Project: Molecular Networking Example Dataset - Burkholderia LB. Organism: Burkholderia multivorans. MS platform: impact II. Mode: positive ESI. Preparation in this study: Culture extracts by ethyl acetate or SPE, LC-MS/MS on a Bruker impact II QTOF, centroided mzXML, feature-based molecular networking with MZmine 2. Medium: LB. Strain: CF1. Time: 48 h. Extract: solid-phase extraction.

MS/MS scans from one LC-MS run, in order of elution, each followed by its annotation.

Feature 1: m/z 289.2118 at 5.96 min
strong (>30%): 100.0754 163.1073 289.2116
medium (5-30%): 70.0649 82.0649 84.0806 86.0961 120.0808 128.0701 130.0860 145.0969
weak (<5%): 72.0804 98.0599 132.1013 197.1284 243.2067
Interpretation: Ion C14H29N2O4+, likely [M+H]+ of C14H28N2O4; structure open. Likely class: Carboxylic acids and derivatives.
Assigned peaks: m/z 70.0649 C4H8N+ | m/z 82.0649 C5H8N+ | m/z 84.0806 C5H10N+ | m/z 86.0961 C5H12N+ | m/z 100.0754 C5H10NO+ | m/z 120.0808 C8H10N+ | m/z 128.0701 C6H10NO2+ | m/z 130.0860 C6H12NO2+ | m/z 145.0969 C6H13N2O2+ | m/z 163.1073 C6H15N2O3+ | m/z 289.2116 C14H29N2O4+ (precursor)

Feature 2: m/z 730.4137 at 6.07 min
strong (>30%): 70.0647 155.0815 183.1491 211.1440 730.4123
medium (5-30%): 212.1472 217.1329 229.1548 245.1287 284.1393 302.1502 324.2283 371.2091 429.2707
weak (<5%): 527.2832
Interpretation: Ion C36H56N7O9+, likely [M+H]+ of C36H55N7O9; structure open. Likely class: Polypeptides.
Assigned peaks: m/z 70.0647 C4H8N+ | m/z 155.0815 C7H11N2O2+ | m/z 183.1491 C10H19N2O+ | m/z 211.1440 C11H19N2O2+ | m/z 217.1329 C13H17N2O+ | m/z 229.1548 C11H21N2O3+ | m/z 245.1287 C14H17N2O2+ | m/z 284.1393 C16H18N3O2+ | m/z 730.4123 C36H56N7O9+ (precursor)

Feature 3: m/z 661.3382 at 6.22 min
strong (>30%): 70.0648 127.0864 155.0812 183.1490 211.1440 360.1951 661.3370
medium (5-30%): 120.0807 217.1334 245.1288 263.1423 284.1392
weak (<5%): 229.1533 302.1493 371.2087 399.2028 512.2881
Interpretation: Ion C32H49N6O7S+, likely [M+H]+ of C32H48N6O7S; structure open. Likely class: Polypeptides.
Assigned peaks: m/z 70.0648 C4H8N+ | m/z 120.0807 C8H10N+ | m/z 127.0864 C6H11N2O+ | m/z 155.0812 C7H11N2O2+ | m/z 183.1490 C10H19N2O+ | m/z 211.1440 C11H19N2O2+ | m/z 217.1334 C13H17N2O+ | m/z 661.3370 C32H49N6O7S+ (precursor)
Chance of each structure for C32H48N6O7S [M+H]+: CSCCC(NC(=O)C(CC(C)C)NC(=O)C1CCCN1C(=O)C(Cc1ccccc1)NC(=O)C1CCCN1C(=O)CN)C(=O)O (in silico), p=0.16 | CCC(C)C(NC(=O)C1CCCN1C(=O)C(Cc1ccccc1)NC(=O)C1CCCN1C(=O)CN)C(=O)NC(CCSC)C(=O)O (in silico), p=0.05 | something else, p=0.79

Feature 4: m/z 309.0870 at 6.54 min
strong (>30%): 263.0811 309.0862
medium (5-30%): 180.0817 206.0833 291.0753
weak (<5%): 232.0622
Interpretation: Ion C17H13N2O4+, likely [M+H]+ of C17H12N2O4; structure open.
Assigned peaks: m/z 180.0817 C13H10N+ | m/z 263.0811 C16H11N2O2+ loss of CH2O2 | m/z 291.0753 C17H11N2O3+ loss of H2O | m/z 309.0862 C17H13N2O4+ (precursor)
Chance of each structure for C17H12N2O4 [M+H]+: Flazin, O=C(O)c1cc2c([nH]c3ccccc32)c(-c2ccc(CO)o2)n1, p=0.40 | Chaetominedione, O=c1[nH]c(O)c2cc3ccccc3nc2c1-c1ccc(CO)o1, p=0.20 | O=C(O)CN1C(=O)c2ccccc2N2C(=O)c3ccccc3C12, p=0.08 | O=C1OCC2=C1C(c1ccccn1)c1cc3c(cc1N2)OCO3, p=0.03 | something else, p=0.29

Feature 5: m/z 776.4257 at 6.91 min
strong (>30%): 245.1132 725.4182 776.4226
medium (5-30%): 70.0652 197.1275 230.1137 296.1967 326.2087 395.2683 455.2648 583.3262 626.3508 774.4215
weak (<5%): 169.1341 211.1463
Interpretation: Unassigned.

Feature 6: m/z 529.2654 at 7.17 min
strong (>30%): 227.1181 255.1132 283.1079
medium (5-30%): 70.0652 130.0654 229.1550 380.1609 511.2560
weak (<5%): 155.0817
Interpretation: Composition C27H37N4O7+; not identified further. This ion alone may not settle the call.
Assigned peaks: m/z 70.0652 C4H8N+ | m/z 130.0654 C9H8N+ | m/z 227.1181 C14H15N2O+ | m/z 229.1550 C11H21N2O3+ | m/z 255.1132 C15H15N2O2+ | m/z 283.1079 C16H15N2O3+ | m/z 511.2560 C27H35N4O6+ loss of H2O

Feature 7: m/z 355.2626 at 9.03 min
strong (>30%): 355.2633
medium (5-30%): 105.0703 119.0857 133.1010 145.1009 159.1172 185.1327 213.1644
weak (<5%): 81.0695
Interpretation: Composition C24H35O2+; not identified further. Likely class: Steroids and steroid derivatives.
Assigned peaks: m/z 81.0695 C6H9+ | m/z 105.0703 C8H9+ | m/z 119.0857 C9H11+ | m/z 133.1010 C10H13+ | m/z 145.1009 C11H13+ | m/z 159.1172 C12H15+ | m/z 185.1327 C14H17+ | m/z 213.1644 C16H21+ | m/z 355.2633 C24H35O2+ (precursor)

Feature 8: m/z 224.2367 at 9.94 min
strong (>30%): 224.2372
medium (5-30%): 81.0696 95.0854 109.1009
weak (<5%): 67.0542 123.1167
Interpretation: Composition C15H30N+; not identified further.
Assigned peaks: m/z 67.0542 C5H7+ | m/z 81.0696 C6H9+ | m/z 95.0854 C7H11+ | m/z 109.1009 C8H13+ | m/z 123.1167 C9H15+ | m/z 224.2372 C15H30N+ (precursor)

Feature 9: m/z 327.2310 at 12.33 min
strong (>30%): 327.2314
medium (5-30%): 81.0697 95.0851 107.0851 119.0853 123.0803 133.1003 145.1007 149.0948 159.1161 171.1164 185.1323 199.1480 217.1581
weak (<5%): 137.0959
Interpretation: Composition C22H31O2+; not identified further.
Assigned peaks: m/z 81.0697 C6H9+ | m/z 95.0851 C7H11+ | m/z 107.0851 C8H11+ | m/z 119.0853 C9H11+ | m/z 123.0803 C8H11O+ | m/z 133.1003 C10H13+ | m/z 137.0959 C9H13O+ | m/z 145.1007 C11H13+ | m/z 149.0948 C10H13O+ | m/z 159.1161 C12H15+ | m/z 171.1164 C13H15+ | m/z 185.1323 C14H17+ | m/z 199.1480 C15H19+ | m/z 217.1581 C15H21O+ | m/z 327.2314 C22H31O2+ (precursor)

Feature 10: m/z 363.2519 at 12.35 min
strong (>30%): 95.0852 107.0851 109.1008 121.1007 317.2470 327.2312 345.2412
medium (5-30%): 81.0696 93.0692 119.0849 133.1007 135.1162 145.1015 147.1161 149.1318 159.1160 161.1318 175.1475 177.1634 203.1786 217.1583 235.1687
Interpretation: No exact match. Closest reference: copalic acid, C=C1CCC2C(C)(C)CCCC2(C)C1CCC(C)=CC(=O)O ([M+H]+ 305.2475), shifted by +58.0055 (+C2H2O2). That gives C22H34O4 ([M+H]+). The link is tentative.
Assigned peaks: m/z 81.0696 C6H9+ | m/z 93.0692 C7H9+ | m/z 95.0852 C7H11+ | m/z 107.0851 C8H11+ | m/z 109.1008 C8H13+ | m/z 119.0849 C9H11+ | m/z 121.1007 C9H13+ | m/z 133.1007 C10H13+ | m/z 135.1162 C10H15+ | m/z 145.1015 C11H13+ | m/z 147.1161 C11H15+ | m/z 149.1318 C11H17+ | m/z 159.1160 C12H15+ | m/z 161.1318 C12H17+ | m/z 175.1475 C13H19+ | m/z 177.1634 C13H21+ | m/z 203.1786 C15H23+ | m/z 217.1583 C15H21O+ | m/z 235.1687 C15H23O2+ | m/z 317.2470 C21H33O2+ loss of CH2O2 | m/z 327.2312 C22H31O2+ loss of 2 H2O | m/z 345.2412 C22H33O3+ loss of H2O

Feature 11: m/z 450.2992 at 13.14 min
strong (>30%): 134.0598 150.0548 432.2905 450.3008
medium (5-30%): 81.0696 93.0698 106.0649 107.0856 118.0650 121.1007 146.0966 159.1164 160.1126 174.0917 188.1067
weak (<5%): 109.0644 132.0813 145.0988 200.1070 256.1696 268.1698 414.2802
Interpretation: Ion formula probably C29H40NO3+.
Assigned peaks: m/z 81.0696 C6H9+ | m/z 93.0698 C7H9+ | m/z 106.0649 C7H8N+ | m/z 107.0856 C8H11+ | m/z 109.0644 C7H9O+ | m/z 118.0650 C8H8N+ | m/z 121.1007 C9H13+ | m/z 134.0598 C8H8NO+ | m/z 146.0966 C10H12N+ | m/z 150.0548 C8H8NO2+ | m/z 159.1164 C12H15+ | m/z 160.1126 C11H14N+ | m/z 174.0917 C11H12NO+ | m/z 188.1067 C12H14NO+ | m/z 200.1070 C13H14NO+ | m/z 256.1696 C17H22NO+ | m/z 268.1698 C18H22NO+ | m/z 414.2802 C29H36NO+ loss of 2 H2O | m/z 432.2905 C29H38NO2+ loss of H2O | m/z 450.3008 C29H40NO3+ (precursor)

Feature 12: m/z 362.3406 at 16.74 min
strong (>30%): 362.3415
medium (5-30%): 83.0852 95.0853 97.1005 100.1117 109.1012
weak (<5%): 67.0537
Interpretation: Ion C24H44NO+, likely [M+H]+ of C24H43NO; structure open. Likely class: Fatty Acyls.
Assigned peaks: m/z 67.0537 C5H7+ | m/z 83.0852 C6H11+ | m/z 95.0853 C7H11+ | m/z 97.1005 C7H13+ | m/z 100.1117 C6H14N+ | m/z 109.1012 C8H13+ | m/z 362.3415 C24H44NO+ (precursor)
